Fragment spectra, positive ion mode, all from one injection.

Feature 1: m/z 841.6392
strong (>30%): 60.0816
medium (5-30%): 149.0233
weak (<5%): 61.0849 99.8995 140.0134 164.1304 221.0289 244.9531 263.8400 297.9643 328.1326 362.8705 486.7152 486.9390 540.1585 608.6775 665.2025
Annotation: Unknown. It comes off at 666 s. CE 30.

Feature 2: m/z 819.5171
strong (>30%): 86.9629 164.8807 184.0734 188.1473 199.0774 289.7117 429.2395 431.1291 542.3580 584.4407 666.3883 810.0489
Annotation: Unassigned. It comes off at 666 s. CE 30.

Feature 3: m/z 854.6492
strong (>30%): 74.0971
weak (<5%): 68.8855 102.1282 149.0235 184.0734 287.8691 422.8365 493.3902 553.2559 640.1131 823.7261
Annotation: No annotation. It comes off at 672 s. CE 30.

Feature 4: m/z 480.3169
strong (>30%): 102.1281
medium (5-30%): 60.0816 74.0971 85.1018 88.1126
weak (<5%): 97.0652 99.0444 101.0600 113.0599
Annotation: The ion is best explained as C23H46NO9+. It comes off at 654 s. CE 30.
Fragment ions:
m/z 85.1018 C6H13+
m/z 99.0444 C5H7O2+

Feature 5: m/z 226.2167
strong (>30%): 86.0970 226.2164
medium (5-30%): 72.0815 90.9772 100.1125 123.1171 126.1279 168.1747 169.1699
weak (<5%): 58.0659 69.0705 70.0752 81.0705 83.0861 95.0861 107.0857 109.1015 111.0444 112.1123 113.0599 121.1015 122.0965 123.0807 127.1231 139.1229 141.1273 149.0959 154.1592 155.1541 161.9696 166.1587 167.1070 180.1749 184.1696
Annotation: Ion formula C14H28NO+; adduct and structure open. It comes off at 658 s. CE 30.
Fragment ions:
m/z 69.0705 C5H9+
m/z 72.0815 C4H10N+
m/z 83.0861 C6H11+
m/z 86.0970 C5H12N+
m/z 95.0861 C7H11+
m/z 100.1125 C6H14N+
m/z 112.1123 C7H14N+
m/z 122.0965 C8H12N+
m/z 123.0807 C8H11O+
m/z 123.1171 C9H15+
m/z 126.1279 C8H16N+
m/z 141.1273 C9H17O+ (loss of C5H11N)
m/z 154.1592 C10H20N+ (loss of C4H8O)
m/z 168.1747 C11H22N+ (loss of C3H6O)
m/z 226.2164 C14H28NO+ (precursor)

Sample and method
Organism or sample type: Homo sapiens
Acquired on: Thermo Q Exactive Orbitrap
Run details: extract: methanol/MTBE/water lipid extraction (upper MTBE phase); strain: MiaPaCa-2; material: pancreatic cancer cells; chromatography: Reversed phase; Cadenza CD-C18 HPLC column (3.0 μm) 2.0 mm i.d. x 150 mm length (Imtakt, CD025)
Project: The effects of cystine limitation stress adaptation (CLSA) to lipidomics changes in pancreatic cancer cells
